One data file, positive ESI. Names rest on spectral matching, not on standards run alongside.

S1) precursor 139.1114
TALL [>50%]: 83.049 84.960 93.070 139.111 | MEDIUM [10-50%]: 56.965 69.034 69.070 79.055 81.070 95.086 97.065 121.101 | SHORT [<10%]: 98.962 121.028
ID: Composition C9H15O+; not identified further. Retention 1.8 min.
Fragment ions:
139.111 = precursor
121.101 = C9H13+ (H2O lost)
97.065 = C6H9O+ (C3H6 lost)
95.086 = C7H11+ (C2H4O lost)
93.070 = C7H9+ (C2H6O lost)
83.049 = C5H7O+ (C4H8 lost)
81.070 = C6H9+ (C3H6O lost)
79.055 = C6H7+ (C3H8O lost)
69.070 = C5H9+ (C4H6O lost)
69.034 = C4H5O+ (C5H10 lost)
Candidates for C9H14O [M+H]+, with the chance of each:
Trans,cis-2,6-Nonadienal, CCC=CCCC=CC=O, p=0.14
7-methyloct-6-en-1-yn-3-ol, C#CC(O)CCC=C(C)C, p=0.05
CC(C)C1C=CC(=O)CC1, p=0.05
not listed, p=0.76

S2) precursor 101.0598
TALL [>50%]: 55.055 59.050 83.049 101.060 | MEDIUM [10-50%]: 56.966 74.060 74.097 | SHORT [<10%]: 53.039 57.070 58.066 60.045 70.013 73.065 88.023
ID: C5H9O2+; most likely C5H8O2 as [M+H]+. No structure assigned. Retention 1.8 min.
Fragment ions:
101.060 = precursor
83.049 = C5H7O+ (H2O lost)
73.065 = C4H9O+ (CO lost)
59.050 = C3H7O+ (C2H2O lost)
57.070 = C4H9+ (CO2 lost)
55.055 = C4H7+ (CH2O2 lost)
Candidates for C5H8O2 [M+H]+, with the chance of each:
Acetylacetone, CC(=O)CC(C)=O, p=0.35
4-Oxopentanal, CC(=O)CCC=O, p=0.10
Glutaraldehyde, O=CCCCC=O, p=0.09
not listed, p=0.46

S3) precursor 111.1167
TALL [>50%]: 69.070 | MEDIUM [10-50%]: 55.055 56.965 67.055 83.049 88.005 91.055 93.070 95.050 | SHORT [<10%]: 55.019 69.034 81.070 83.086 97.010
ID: Composition C8H15+; not identified further. Retention 1.9 min.
Fragment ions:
83.086 = C6H11+ (C2H4 lost)
69.070 = C5H9+ (C3H6 lost)
67.055 = C5H7+ (C3H8 lost)
55.055 = C4H7+ (C4H8 lost)

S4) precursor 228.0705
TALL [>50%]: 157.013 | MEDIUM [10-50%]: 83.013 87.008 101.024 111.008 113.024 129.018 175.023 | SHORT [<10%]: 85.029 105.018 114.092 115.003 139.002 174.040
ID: C6H14NO8+; most likely C6H10O8 as [M+NH4]+. No structure assigned. Retention 1.9 min.
Fragment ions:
175.023 = C6H7O6+ (2 H2O + NH3 lost)
174.040 = C6H8NO5+ (3 H2O lost)
157.013 = C6H5O5+ (H9NO3 lost)
129.018 = C5H5O4+ (CH9NO4 lost)
115.003 = C4H3O4+
113.024 = C5H5O3+
111.008 = C5H3O3+
105.018 = C3H5O4+
101.024 = C4H5O3+
87.008 = C3H3O3+
85.029 = C4H5O2+
83.013 = C4H3O2+

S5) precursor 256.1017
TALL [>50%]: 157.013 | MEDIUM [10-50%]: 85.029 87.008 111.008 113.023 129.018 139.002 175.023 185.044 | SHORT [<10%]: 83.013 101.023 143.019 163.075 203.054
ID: C8H18NO8+; most likely C8H14O8 as [M+NH4]+. No structure assigned. Retention 1.9 min.
Fragment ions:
203.054 = C8H11O6+ (2 H2O + NH3 lost)
185.044 = C8H9O5+ (H9NO3 lost)
175.023 = C6H7O6+ (C2H11NO2 lost)
157.013 = C6H5O5+ (C2H13NO3 lost)
143.019 = C2H7O7+
129.018 = C5H5O4+
113.023 = C5H5O3+
111.008 = C5H3O3+
101.023 = C4H5O3+
87.008 = C3H3O3+
85.029 = C4H5O2+
83.013 = C4H3O2+

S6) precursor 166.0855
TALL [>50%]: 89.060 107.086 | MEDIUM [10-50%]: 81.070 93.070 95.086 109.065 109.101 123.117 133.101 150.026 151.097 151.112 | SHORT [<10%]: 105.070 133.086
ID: Composition C9H12NO2+; not identified further. Retention 1.9 min.
Fragment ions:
109.065 = C7H9O+ (C2H3NO lost)
107.086 = C8H11+ (CHNO2 lost)
105.070 = C8H9+ (CH3NO2 lost)
95.086 = C7H11+ (C2HNO2 lost)
93.070 = C7H9+ (C2H3NO2 lost)
81.070 = C6H9+ (C3H3NO2 lost)

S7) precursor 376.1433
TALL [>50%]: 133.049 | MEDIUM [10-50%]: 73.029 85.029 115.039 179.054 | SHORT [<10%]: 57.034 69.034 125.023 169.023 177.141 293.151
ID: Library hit: Lactobionic acid; C12H22O12; [M+NH4]+; O=C(O)C(O)C(O)C(OC1OC(CO)C(O)C(O)C1O)C(O)CO. A positional isomer or stereoisomer could give the same spectrum. Class: Fatty Acyls. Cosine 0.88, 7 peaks. Retention 1.9 min.
Fragment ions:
179.054 = C6H11O6+
133.049 = C5H9O4+
125.023 = C6H5O3+
115.039 = C5H7O3+
85.029 = C4H5O2+
73.029 = C3H5O2+
69.034 = C4H5O+
57.034 = C3H5O+

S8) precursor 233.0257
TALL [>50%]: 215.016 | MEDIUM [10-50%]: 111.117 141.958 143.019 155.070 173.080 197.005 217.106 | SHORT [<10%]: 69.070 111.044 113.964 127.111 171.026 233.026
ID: C6H10NaO8+; most likely C6H10O8 as [M+Na]+. No structure assigned. Retention 1.9 min.
Fragment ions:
233.026 = precursor
215.016 = C6H8NaO7+ (H2O lost)
171.026 = C5H8NaO5+ (CH2O3 lost)
143.019 = C2H7O7+ (C4H3NaO lost)
Candidates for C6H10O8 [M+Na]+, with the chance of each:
Mucic acid, O=C(O)C(O)C(O)C(O)C(O)C(=O)O, p=0.41
2,3,4,5,6-pentahydroxyoxane-2-carboxylic acid, O=C(O)C1(O)OC(O)C(O)C(O)C1O, p=0.06
3,3,4,5,6-pentahydroxyoxane-2-carboxylic acid, O=C(O)C1OC(O)C(O)C(O)C1(O)O, p=0.05
O=C(O)C1(O)OC1(O)C(O)C(O)CO, p=0.04
not listed, p=0.44

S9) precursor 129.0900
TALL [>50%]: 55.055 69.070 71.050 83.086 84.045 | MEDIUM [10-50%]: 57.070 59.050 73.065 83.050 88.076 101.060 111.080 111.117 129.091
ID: C7H13O2+; most likely C7H12O2 as [M+H]+. No structure assigned. Retention 2.0 min.
Fragment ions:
129.091 = precursor
111.080 = C7H11O+ (H2O lost)
101.060 = C5H9O2+ (C2H4 lost)
83.086 = C6H11+ (CH2O2 lost)
83.050 = C5H7O+ (C2H6O lost)
73.065 = C4H9O+ (C3H4O lost)
71.050 = C4H7O+ (C3H6O lost)
69.070 = C5H9+ (C2H4O2 lost)
59.050 = C3H7O+ (C4H6O lost)
57.070 = C4H9+ (C3H4O2 lost)
55.055 = C4H7+ (C3H6O2 lost)

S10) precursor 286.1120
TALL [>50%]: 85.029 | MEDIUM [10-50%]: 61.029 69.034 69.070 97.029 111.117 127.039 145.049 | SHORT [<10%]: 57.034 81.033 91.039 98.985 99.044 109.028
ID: C9H20NO9+; most likely C9H16O9 as [M+NH4]+. No structure assigned. Retention 2.0 min.
Fragment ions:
145.049 = C6H9O4+
127.039 = C6H7O3+
111.117 = C8H15+
109.028 = C6H5O2+
97.029 = C5H5O2+
85.029 = C4H5O2+
69.070 = C5H9+
69.034 = C4H5O+
61.029 = C2H5O2+

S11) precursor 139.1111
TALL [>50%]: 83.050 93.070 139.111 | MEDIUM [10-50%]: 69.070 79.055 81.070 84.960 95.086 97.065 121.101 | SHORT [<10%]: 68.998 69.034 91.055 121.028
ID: Composition C9H15O+; not identified further. Retention 2.0 min.
Fragment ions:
139.111 = precursor
121.101 = C9H13+ (H2O lost)
97.065 = C6H9O+ (C3H6 lost)
95.086 = C7H11+ (C2H4O lost)
93.070 = C7H9+ (C2H6O lost)
91.055 = C7H7+ (C2H8O lost)
83.050 = C5H7O+ (C4H8 lost)
81.070 = C6H9+ (C3H6O lost)
79.055 = C6H7+ (C3H8O lost)
69.070 = C5H9+ (C4H6O lost)
69.034 = C4H5O+ (C5H10 lost)

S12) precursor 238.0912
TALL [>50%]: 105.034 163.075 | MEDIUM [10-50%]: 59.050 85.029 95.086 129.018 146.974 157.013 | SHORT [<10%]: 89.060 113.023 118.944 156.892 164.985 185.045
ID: C8H16NO7+; most likely C8H12O7 as [M+NH4]+. No structure assigned. Retention 2.0 min.
Fragment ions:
185.045 = C8H9O5+ (2 H2O + NH3 lost)
157.013 = C6H5O5+ (C2H11NO2 lost)
129.018 = C5H5O4+
113.023 = C5H5O3+
105.034 = C7H5O+
95.086 = C7H11+
89.060 = C4H9O2+
85.029 = C4H5O2+
59.050 = C3H7O+

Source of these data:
Listed for the study as a whole: Bacteria, Fungi
Acquired on: Q Exactive Plus
Preparation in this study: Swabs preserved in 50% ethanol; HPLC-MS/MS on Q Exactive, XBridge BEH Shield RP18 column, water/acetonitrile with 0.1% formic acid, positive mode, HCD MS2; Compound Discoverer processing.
Material: building material coupon swab
Setting: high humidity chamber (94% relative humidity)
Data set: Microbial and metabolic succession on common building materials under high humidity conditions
Tags: metabolomics, built environment
